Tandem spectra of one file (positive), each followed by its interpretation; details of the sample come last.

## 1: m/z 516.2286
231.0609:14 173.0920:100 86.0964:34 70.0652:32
The ion is C21H34N5O10+. Observed at 2.7 min.
Fragment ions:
- 70.0652 C4H8N+
- 86.0964 C5H12N+
- 173.0920 C7H13N2O3+
- 231.0609 C8H11N2O6+

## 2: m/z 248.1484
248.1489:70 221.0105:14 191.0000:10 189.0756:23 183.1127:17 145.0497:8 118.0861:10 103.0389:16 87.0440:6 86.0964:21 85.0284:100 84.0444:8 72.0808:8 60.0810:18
[M+H]+ of CAR 4:0;O, C11H21NO5 (rule-based lipid annotation). Observed at 1.6 min.
Fragment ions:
- 60.0810 C3H10N+
- 72.0808 C4H10N+
- 84.0444 C4H6NO+
- 85.0284 C4H5O2+
- 86.0964 C5H12N+
- 87.0440 C4H7O2+
- 103.0389 C4H7O3+
- 118.0861 C5H12NO2+
- 145.0497 C6H9O4+
- 189.0756 C8H13O5+ loss of C3H9N
- 248.1489 precursor

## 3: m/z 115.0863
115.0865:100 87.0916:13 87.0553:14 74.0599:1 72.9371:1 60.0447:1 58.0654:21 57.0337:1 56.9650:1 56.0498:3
C5H11N2O+; most likely C5H10N2O as [M+H]+. No structure assigned. Observed at 1.3 min.
Ranked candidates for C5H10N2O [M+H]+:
- 1,3-Dimethyl-2-imidazolidinone, CN1CCN(C)C1=O: 0.39
- 1-methylpiperazin-2-one, CN1CCNCC1=O: 0.04
- none of these: 0.57
Fragment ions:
- 56.0498 C3H6N+ loss of C2H5NO
- 57.0337 C3H5O+ loss of C2H6N2
- 58.0654 C3H8N+ loss of C2H3NO
- 60.0447 C2H6NO+ loss of C3H5N
- 74.0599 C3H8NO+ loss of C2H3N
- 87.0553 C3H7N2O+ loss of C2H4
- 87.0916 C4H11N2+ loss of CO
- 115.0865 precursor

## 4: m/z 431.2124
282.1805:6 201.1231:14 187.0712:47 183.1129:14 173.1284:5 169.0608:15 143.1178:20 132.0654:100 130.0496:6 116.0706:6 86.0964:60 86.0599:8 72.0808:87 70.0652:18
C18H31N4O8+; most likely C18H30N4O8 as [M+H]+. No structure assigned. Likely class: Carboxylic acids and derivatives. Observed at 2.6 min.
Fragment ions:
- 70.0652 C4H8N+
- 72.0808 C4H10N+
- 86.0599 C4H8NO+
- 86.0964 C5H12N+
- 116.0706 C5H10NO2+
- 130.0496 C5H8NO3+
- 132.0654 C5H10NO3+
- 143.1178 C7H15N2O+
- 169.0608 C7H9N2O3+
- 173.1284 C8H17N2O2+
- 183.1129 C9H15N2O2+
- 187.0712 C7H11N2O4+
- 201.1231 C9H17N2O3+
- 282.1805 C14H24N3O3+

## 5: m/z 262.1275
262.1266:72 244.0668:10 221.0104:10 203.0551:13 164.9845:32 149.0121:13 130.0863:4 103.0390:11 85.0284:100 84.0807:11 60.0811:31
acylcarnitine; CAR 4:1;O2; C11H19NO6; [M+H]+. Observed at 1.1 min.
Fragment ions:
- 60.0811 C3H10N+
- 84.0807 C5H10N+
- 85.0284 C4H5O2+
- 103.0390 C4H7O3+
- 130.0863 C6H12NO2+
- 203.0551 C8H11O6+ loss of C3H9N
- 262.1266 precursor

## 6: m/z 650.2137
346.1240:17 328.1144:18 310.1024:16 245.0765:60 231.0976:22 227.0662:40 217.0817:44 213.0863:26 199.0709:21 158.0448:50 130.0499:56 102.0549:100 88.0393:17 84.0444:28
C24H36N5O16+; most likely C24H35N5O16 as [M+H]+. No structure assigned. Observed at 2.2 min.
Ranked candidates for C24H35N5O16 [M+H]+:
- CC(=O)NC(CC(=O)O)C(=O)NC(CCC(=O)O)C(=O)NC(CC(=O)O)C(=O)NC(CCC(=O)O)C(=O)NC(C(=O)O)C(C)O (in silico): 0.19
- none of these: 0.81
Fragment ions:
- 84.0444 C4H6NO+
- 88.0393 C3H6NO2+
- 102.0549 C4H8NO2+
- 130.0499 C5H8NO3+
- 158.0448 C6H8NO4+
- 199.0709 C8H11N2O4+
- 213.0863 C9H13N2O4+
- 217.0817 C8H13N2O5+
- 227.0662 C9H11N2O5+
- 231.0976 C9H15N2O5+
- 245.0765 C9H13N2O6+
- 310.1024 C13H16N3O6+
- 328.1144 C13H18N3O7+
- 346.1240 C13H20N3O8+

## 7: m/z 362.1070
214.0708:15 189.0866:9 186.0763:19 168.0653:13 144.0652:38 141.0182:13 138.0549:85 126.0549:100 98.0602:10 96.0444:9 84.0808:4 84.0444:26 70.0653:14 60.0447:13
The ion is C14H20NO10+. Observed at 0.9 min.
Fragment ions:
- 60.0447 C2H6NO+
- 70.0653 C4H8N+
- 84.0444 C4H6NO+
- 84.0808 C5H10N+
- 96.0444 C5H6NO+
- 98.0602 C5H8NO+
- 126.0549 C6H8NO2+
- 138.0549 C7H8NO2+
- 141.0182 C6H5O4+
- 144.0652 C6H10NO3+
- 168.0653 C8H10NO3+
- 186.0763 C8H12NO4+
- 214.0708 C9H12NO5+

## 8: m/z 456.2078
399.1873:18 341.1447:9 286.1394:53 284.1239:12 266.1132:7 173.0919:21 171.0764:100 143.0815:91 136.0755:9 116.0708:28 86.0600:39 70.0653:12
C19H30N5O8+; most likely C19H29N5O8 as [M+H]+. No structure assigned. Observed at 2.1 min.
Ranked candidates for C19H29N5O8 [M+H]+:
- NCC(=O)N1CC(O)CC1C(=O)N1CC(O)CC1C(=O)NCC(=O)N1CCCC1C(=O)O (in silico): 0.22
- none of these: 0.78
Fragment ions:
- 70.0653 C4H8N+
- 86.0600 C4H8NO+
- 116.0708 C5H10NO2+
- 136.0755 C8H10NO+
- 143.0815 C6H11N2O2+
- 171.0764 C7H11N2O3+
- 173.0919 C7H13N2O3+
- 266.1132 C12H16N3O4+
- 284.1239 C12H18N3O5+
- 286.1394 C12H20N3O5+
- 341.1447 C14H21N4O6+
- 399.1873 C17H27N4O7+ loss of C2H3NO

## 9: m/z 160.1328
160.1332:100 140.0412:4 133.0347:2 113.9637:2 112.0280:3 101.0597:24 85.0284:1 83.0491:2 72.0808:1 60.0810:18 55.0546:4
The ion is C8H18NO2+. Observed at 0.9 min.
Fragment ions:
- 55.0546 C4H7+
- 60.0810 C3H10N+
- 72.0808 C4H10N+ loss of C4H8O2
- 83.0491 C5H7O+ loss of C3H11NO
- 85.0284 C4H5O2+ loss of C4H13N
- 101.0597 C5H9O2+ loss of C3H9N
- 160.1332 precursor

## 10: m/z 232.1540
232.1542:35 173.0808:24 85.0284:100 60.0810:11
Level 3: CAR 4:0 | C11H21NO4 | [M+H]+. Observed at 2.4 min.
Fragment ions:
- 60.0810 C3H10N+
- 85.0284 C4H5O2+
- 173.0808 C8H13O4+ loss of C3H9N
- 232.1542 precursor

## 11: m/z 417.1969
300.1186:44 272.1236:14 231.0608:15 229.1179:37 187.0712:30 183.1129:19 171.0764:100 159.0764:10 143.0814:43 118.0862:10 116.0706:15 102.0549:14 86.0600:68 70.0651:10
C17H29N4O8+; most likely C17H28N4O8 as [M+H]+. No structure assigned. Likely class: Carboxylic acids and derivatives. Observed at 2.1 min.
Ranked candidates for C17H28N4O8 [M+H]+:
- CC(C)C(NC(=O)C(CCC(=O)O)NC(=O)CNC(=O)C1CC(O)CN1)C(=O)O (in silico): 0.16
- none of these: 0.84
Fragment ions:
- 70.0651 C4H8N+
- 86.0600 C4H8NO+
- 102.0549 C4H8NO2+
- 116.0706 C5H10NO2+
- 118.0862 C5H12NO2+
- 143.0814 C6H11N2O2+
- 159.0764 C6H11N2O3+
- 171.0764 C7H11N2O3+
- 183.1129 C9H15N2O2+
- 187.0712 C7H11N2O4+
- 229.1179 C10H17N2O4+
- 231.0608 C8H11N2O6+
- 272.1236 C11H18N3O5+
- 300.1186 C12H18N3O6+

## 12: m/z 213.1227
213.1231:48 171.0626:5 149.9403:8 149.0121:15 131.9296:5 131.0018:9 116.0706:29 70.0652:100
C10H17N2O3+; most likely C10H16N2O3 as [M+H]+. No structure assigned. Observed at 1.5 min.
Ranked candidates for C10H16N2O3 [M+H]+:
- Pro-Pro, O=C(O)C1CCCN1C(=O)C1CCCN1: 0.42
- none of these: 0.58
Fragment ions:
- 70.0652 C4H8N+
- 116.0706 C5H10NO2+ loss of C5H7NO
- 213.1231 precursor

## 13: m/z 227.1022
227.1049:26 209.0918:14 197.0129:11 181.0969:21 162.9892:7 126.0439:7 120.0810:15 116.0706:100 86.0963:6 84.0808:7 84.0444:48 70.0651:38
C10H14N2O4, [M+H]+: PyroGlu-Pro or an isomer (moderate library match). O=C1CCC(C(=O)N2CCCC2C(=O)O)N1. Observed at 2.4 min.
Fragment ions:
- 70.0651 C4H8N+
- 84.0444 C4H6NO+
- 84.0808 C5H10N+
- 116.0706 C5H10NO2+
- 181.0969 C9H13N2O2+ loss of CH2O2
- 209.0918 C10H13N2O3+ loss of H2O
- 227.1049 precursor

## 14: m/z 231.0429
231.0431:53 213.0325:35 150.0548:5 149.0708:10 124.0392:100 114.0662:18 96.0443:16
C8H11N2O4S+; most likely C8H10N2O4S as [M+H]+. No structure assigned. Observed at 2.2 min.
Ranked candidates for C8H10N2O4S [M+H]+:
- O=C(NCCS(=O)(=O)O)c1ccccn1 (in silico): 0.22
- none of these: 0.78
Fragment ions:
- 96.0443 C5H6NO+
- 124.0392 C6H6NO2+
- 149.0708 C8H9N2O+ loss of H2O3S
- 150.0548 C8H8NO2+ loss of H3NO2S
- 213.0325 C8H9N2O3S+ loss of H2O
- 231.0431 precursor

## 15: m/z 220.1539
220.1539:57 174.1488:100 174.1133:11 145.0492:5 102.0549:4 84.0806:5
C10H22NO4+; most likely C10H21NO4 as [M+H]+. No structure assigned. Likely class: Carboxylic acids and derivatives. Observed at 2.1 min.
Fragment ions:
- 84.0806 C5H10N+
- 102.0549 C4H8NO2+
- 174.1133 C8H16NO3+ loss of C2H6O
- 174.1488 C9H20NO2+ loss of CH2O2
- 220.1539 precursor

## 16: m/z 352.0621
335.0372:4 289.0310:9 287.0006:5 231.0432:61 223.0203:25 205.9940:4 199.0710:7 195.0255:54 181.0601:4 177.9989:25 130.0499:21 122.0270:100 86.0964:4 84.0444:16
The ion is C11H18N3O6S2+. Observed at 2.2 min.
Ranked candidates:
- NC(CCC(=O)NC(CSSCC(N)C(=O)O)C(=O)O)C(=O)O as [M+H-H2O]+: 0.19
- NC(CCC(=O)NC1CSSCC(C(=O)O)NC1=O)C(=O)O as [M+H]+: 0.08
- none of these: 0.73
Fragment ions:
- 84.0444 C4H6NO+
- 86.0964 C5H12N+
- 122.0270 C3H8NO2S+
- 130.0499 C5H8NO3+
- 177.9989 C5H8NO2S2+
- 181.0601 C8H9N2O3+
- 195.0255 C5H11N2O2S2+
- 199.0710 C8H11N2O4+
- 205.9940 C6H8NO3S2+
- 223.0203 C6H11N2O3S2+
- 231.0432 C8H11N2O4S+
- 289.0310 C10H13N2O4S2+ loss of CH5NO2
- 335.0372 C11H15N2O6S2+ loss of NH3

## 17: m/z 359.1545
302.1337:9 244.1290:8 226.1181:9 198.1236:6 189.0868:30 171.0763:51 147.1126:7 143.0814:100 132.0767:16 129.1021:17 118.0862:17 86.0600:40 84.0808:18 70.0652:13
C14H23N4O7+; most likely C14H22N4O7 as [M+H]+. No structure assigned. Observed at 0.7 min.
Ranked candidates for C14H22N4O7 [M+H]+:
- NCC(=O)N1CC(O)CC1C(=O)N1CC(O)CC1C(=O)NCC(=O)O (in silico): 0.17
- none of these: 0.83
Fragment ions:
- 70.0652 C4H8N+
- 84.0808 C5H10N+
- 86.0600 C4H8NO+
- 118.0862 C5H12NO2+
- 129.1021 C6H13N2O+
- 132.0767 C4H10N3O2+
- 143.0814 C6H11N2O2+
- 147.1126 C6H15N2O2+
- 171.0763 C7H11N2O3+
- 189.0868 C7H13N2O4+
- 198.1236 C9H16N3O2+
- 226.1181 C10H16N3O3+
- 244.1290 C10H18N3O4+
- 302.1337 C12H20N3O6+ loss of C2H3NO

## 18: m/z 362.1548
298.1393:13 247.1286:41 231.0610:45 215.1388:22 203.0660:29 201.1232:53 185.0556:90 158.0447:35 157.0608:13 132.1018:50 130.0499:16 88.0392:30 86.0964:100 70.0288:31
C14H24N3O8+; most likely C14H23N3O8 as [M+H]+. No structure assigned. Observed at 2.7 min.
Ranked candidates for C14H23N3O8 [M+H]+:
- Asp-Asp-Ile, CCC(C)C(NC(=O)C(CC(=O)O)NC(=O)C(N)CC(=O)O)C(=O)O: 0.12
- Asp-Asp-Leu, CC(C)CC(NC(=O)C(CC(=O)O)NC(=O)C(N)CC(=O)O)C(=O)O: 0.11
- none of these: 0.77
Fragment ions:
- 70.0288 C3H4NO+
- 86.0964 C5H12N+
- 88.0392 C3H6NO2+
- 130.0499 C5H8NO3+
- 132.1018 C6H14NO2+
- 157.0608 C6H9N2O3+
- 158.0447 C6H8NO4+
- 185.0556 C7H9N2O4+
- 201.1232 C9H17N2O3+
- 203.0660 C7H11N2O5+
- 215.1388 C10H19N2O3+
- 231.0610 C8H11N2O6+
- 247.1286 C10H19N2O5+
- 298.1393 C13H20N3O5+ loss of CH2O2 + H2O

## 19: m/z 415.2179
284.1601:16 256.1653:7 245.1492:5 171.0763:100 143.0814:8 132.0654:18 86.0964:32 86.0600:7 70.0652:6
C18H31N4O7+; most likely C18H30N4O7 as [M+H]+. No structure assigned. Observed at 2.5 min.
Ranked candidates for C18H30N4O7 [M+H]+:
- CC(C)CC(NC(=O)CNC(=O)C1CC(O)CN1)C(=O)N1CC(O)CC1C(=O)O (in silico): 0.07
- CC(=O)NC(C)C(=O)NCC(=O)NC(CC(C)C)C(=O)N1CC(O)CC1C(=O)O (in silico): 0.03
- none of these: 0.90
Fragment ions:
- 70.0652 C4H8N+
- 86.0600 C4H8NO+
- 86.0964 C5H12N+
- 132.0654 C5H10NO3+
- 143.0814 C6H11N2O2+
- 171.0763 C7H11N2O3+
- 245.1492 C11H21N2O4+
- 256.1653 C12H22N3O3+
- 284.1601 C13H22N3O4+

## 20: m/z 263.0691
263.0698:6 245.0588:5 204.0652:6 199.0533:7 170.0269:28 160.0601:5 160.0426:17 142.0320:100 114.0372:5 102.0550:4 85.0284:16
The ion is C9H15N2O5S+. Observed at 2.2 min.
Ranked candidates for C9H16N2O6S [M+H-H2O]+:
- O=C(O)CCC(O)NC(CS)C(=O)NCC(=O)O (in silico): 0.16
- none of these: 0.84
Fragment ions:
- 85.0284 C4H5O2+
- 102.0550 C4H8NO2+
- 114.0372 C5H8NS+
- 142.0320 C6H8NOS+
- 160.0426 C6H10NO2S+
- 160.0601 C6H10NO4+
- 170.0269 C7H8NO2S+ loss of C2H7NO3
- 199.0533 C8H11N2O2S+ loss of CH2O2 + H2O
- 245.0588 C9H13N2O4S+ loss of H2O
- 263.0698 precursor

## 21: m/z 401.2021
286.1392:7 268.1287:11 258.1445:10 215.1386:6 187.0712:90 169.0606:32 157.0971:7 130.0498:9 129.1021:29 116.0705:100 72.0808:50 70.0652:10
C17H29N4O7+; most likely C17H28N4O7 as [M+H]+. No structure assigned. Observed at 2.6 min.
Ranked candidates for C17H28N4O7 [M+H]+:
- CC(C)C(NC(=O)CNC(=O)C(N)CCC(=O)O)C(=O)N1CCCC1C(=O)O (in silico): 0.16
- none of these: 0.84
Fragment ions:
- 70.0652 C4H8N+
- 72.0808 C4H10N+
- 116.0705 C5H10NO2+
- 129.1021 C6H13N2O+
- 130.0498 C5H8NO3+
- 157.0971 C7H13N2O2+
- 169.0606 C7H9N2O3+
- 187.0712 C7H11N2O4+
- 215.1386 C10H19N2O3+
- 258.1445 C11H20N3O4+
- 268.1287 C12H18N3O4+
- 286.1392 C12H20N3O5+

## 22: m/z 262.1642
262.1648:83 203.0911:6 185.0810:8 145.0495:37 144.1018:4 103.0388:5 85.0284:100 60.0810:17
CAR 5:0;O, C12H23NO5, [M+H]+; acylcarnitine by its class-specific fragments. The places of the oxygens and of any double bond are not determined. Observed at 2.0 min.
Fragment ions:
- 60.0810 C3H10N+
- 85.0284 C4H5O2+
- 103.0388 C4H7O3+
- 144.1018 C7H14NO2+
- 145.0495 C6H9O4+
- 185.0810 C9H13O4+ loss of C3H11NO
- 203.0911 C9H15O5+ loss of C3H9N
- 262.1648 precursor

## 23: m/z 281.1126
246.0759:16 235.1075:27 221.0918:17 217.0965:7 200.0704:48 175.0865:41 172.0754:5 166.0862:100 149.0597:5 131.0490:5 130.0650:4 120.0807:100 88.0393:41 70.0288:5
Level 2: Asp-Phe | C13H16N2O5 | [M+H]+ | NC(CC(=O)O)C(=O)NC(Cc1ccccc1)C(=O)O. Observed at 2.7 min.
Fragment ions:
- 70.0288 C3H4NO+
- 88.0393 C3H6NO2+
- 120.0807 C8H10N+ phenylalanine immonium
- 130.0650 C9H8N+
- 131.0490 C9H7O+
- 149.0597 C9H9O2+
- 166.0862 C9H12NO2+
- 172.0754 C11H10NO+
- 175.0865 C10H11N2O+
- 200.0704 C12H10NO2+ loss of CH7NO3
- 217.0965 C12H13N2O2+ loss of CH2O2 + H2O
- 221.0918 C11H13N2O3+ loss of C2H4O2
- 235.1075 C12H15N2O3+ loss of CH2O2
- 246.0759 C13H12NO4+ loss of H2O + NH3

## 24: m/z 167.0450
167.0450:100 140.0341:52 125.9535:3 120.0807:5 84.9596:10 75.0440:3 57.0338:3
C7H7N2O3+; most likely C7H6N2O3 as [M+H]+. No structure assigned. Likely class: Pyridines and derivatives. Observed at 2.5 min.
Ranked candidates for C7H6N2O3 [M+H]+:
- 6-carbamoylpyridine-2-carboxylic acid, NC(=O)c1cccc(C(=O)O)n1: 0.12
- 2-carbamoylpyridine-4-carboxylic acid, NC(=O)c1cc(C(=O)O)ccn1: 0.08
- none of these: 0.80
Fragment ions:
- 57.0338 C3H5O+
- 140.0341 C6H6NO3+ loss of HCN
- 167.0450 precursor

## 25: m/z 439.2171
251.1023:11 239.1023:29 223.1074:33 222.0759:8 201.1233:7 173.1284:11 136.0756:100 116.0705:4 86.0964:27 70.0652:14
C20H31N4O7+; most likely C20H30N4O7 as [M+H]+. No structure assigned. Observed at 2.6 min.
Ranked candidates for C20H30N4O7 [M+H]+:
- CC(C)CC(N)C(=O)NC(CO)C(=O)NC(Cc1ccc(O)cc1)C(=O)NCC(=O)O (in silico): 0.11
- CCC(C)C(N)C(=O)NC(CO)C(=O)NC(Cc1ccc(O)cc1)C(=O)NCC(=O)O (in silico): 0.06
- none of these: 0.83
Fragment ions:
- 70.0652 C4H8N+
- 86.0964 C5H12N+
- 116.0705 C5H10NO2+
- 136.0756 C8H10NO+
- 173.1284 C8H17N2O2+
- 201.1233 C9H17N2O3+
- 222.0759 C11H12NO4+
- 223.1074 C11H15N2O3+
- 239.1023 C11H15N2O4+
- 251.1023 C12H15N2O4+

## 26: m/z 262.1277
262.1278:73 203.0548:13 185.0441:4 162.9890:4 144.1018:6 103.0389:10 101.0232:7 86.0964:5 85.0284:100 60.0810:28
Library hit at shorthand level: CAR 4:1;O2 | C11H19NO6 | [M+H]+. Observed at 1.5 min.
Fragment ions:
- 60.0810 C3H10N+
- 85.0284 C4H5O2+
- 101.0232 C4H5O3+
- 103.0389 C4H7O3+
- 144.1018 C7H14NO2+
- 185.0441 C8H9O5+ loss of C3H11NO
- 203.0548 C8H11O6+ loss of C3H9N
- 262.1278 precursor

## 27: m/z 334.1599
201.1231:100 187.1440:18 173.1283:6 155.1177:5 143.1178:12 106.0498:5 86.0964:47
C13H24N3O7+; most likely C13H23N3O7 as [M+H]+. No structure assigned. Observed at 2.2 min.
Fragment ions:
- 86.0964 C5H12N+
- 106.0498 C3H8NO3+
- 143.1178 C7H15N2O+
- 155.1177 C8H15N2O+
- 173.1283 C8H17N2O2+
- 187.1440 C9H19N2O2+
- 201.1231 C9H17N2O3+

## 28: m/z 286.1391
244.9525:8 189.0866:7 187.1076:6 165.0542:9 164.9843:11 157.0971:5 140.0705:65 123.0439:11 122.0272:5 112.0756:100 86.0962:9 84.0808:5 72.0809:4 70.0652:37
C12H20N3O5+; most likely C12H19N3O5 as [M+H]+. No structure assigned. Observed at 2.1 min.
Ranked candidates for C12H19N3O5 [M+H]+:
- CC(=O)N1CCCC1C(=O)NC(CCC(N)=O)C(=O)O (in silico): 0.15
- none of these: 0.85
Fragment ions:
- 70.0652 C4H8N+
- 72.0809 C4H10N+
- 84.0808 C5H10N+
- 86.0962 C5H12N+
- 112.0756 C6H10NO+
- 123.0439 C7H7O2+
- 140.0705 C7H10NO2+
- 157.0971 C7H13N2O2+
- 165.0542 C9H9O3+
- 187.1076 C8H15N2O3+ loss of C4H5NO2
- 189.0866 C7H13N2O4+ loss of C5H7NO

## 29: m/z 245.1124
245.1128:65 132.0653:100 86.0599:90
The ion is C10H17N2O5+. Observed at 0.7 min.
Fragment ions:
- 86.0599 C4H8NO+
- 132.0653 C5H10NO3+
- 245.1128 precursor

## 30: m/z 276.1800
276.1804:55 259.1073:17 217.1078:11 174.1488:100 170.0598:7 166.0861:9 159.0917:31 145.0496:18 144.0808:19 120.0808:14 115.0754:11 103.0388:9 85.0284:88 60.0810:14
[M+H]+ of CAR 6:0;O, C13H25NO5 (rule-based lipid annotation). Observed at 2.7 min.
Fragment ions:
- 60.0810 C3H10N+
- 85.0284 C4H5O2+
- 103.0388 C4H7O3+
- 115.0754 C6H11O2+
- 120.0808 C8H10N+
- 144.0808 C10H10N+
- 145.0496 C6H9O4+
- 174.1488 C9H20NO2+
- 217.1078 C10H17O5+ loss of C3H9N
- 276.1804 precursor

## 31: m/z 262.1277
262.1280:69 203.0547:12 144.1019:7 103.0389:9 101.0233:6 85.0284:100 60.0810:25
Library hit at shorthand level: CAR 4:1;O2 | C11H19NO6 | [M+H]+. Observed at 0.7 min.
Fragment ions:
- 60.0810 C3H10N+
- 85.0284 C4H5O2+
- 101.0233 C4H5O3+
- 103.0389 C4H7O3+
- 144.1019 C7H14NO2+
- 203.0547 C8H11O6+ loss of C3H9N
- 262.1280 precursor

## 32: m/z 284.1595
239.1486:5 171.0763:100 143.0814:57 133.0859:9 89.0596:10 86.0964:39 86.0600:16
Ion formula probably C13H22N3O4+. Another ion of the same compound would help confirm this. Observed at 2.6 min.
Fragment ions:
- 86.0600 C4H8NO+
- 86.0964 C5H12N+
- 89.0596 C4H9O2+
- 133.0859 C6H13O3+
- 143.0814 C6H11N2O2+
- 171.0763 C7H11N2O3+

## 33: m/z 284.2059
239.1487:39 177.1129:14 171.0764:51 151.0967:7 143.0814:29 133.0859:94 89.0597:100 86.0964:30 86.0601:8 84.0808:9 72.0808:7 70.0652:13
The ion is C12H30NO6+. Observed at 2.6 min.
Fragment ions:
- 89.0597 C4H9O2+
- 133.0859 C6H13O3+
- 151.0967 C6H15O4+
- 239.1487 C10H23O6+ loss of C2H7N

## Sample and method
Species: Ursus arctos
Instrument: Q Exactive
Study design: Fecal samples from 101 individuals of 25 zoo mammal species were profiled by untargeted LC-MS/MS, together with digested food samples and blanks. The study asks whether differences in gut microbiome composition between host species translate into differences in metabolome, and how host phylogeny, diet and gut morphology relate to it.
Material: feces
Method: LC-MS/MS, Q Exactive, DDA
Extract: 50% methanol
Study: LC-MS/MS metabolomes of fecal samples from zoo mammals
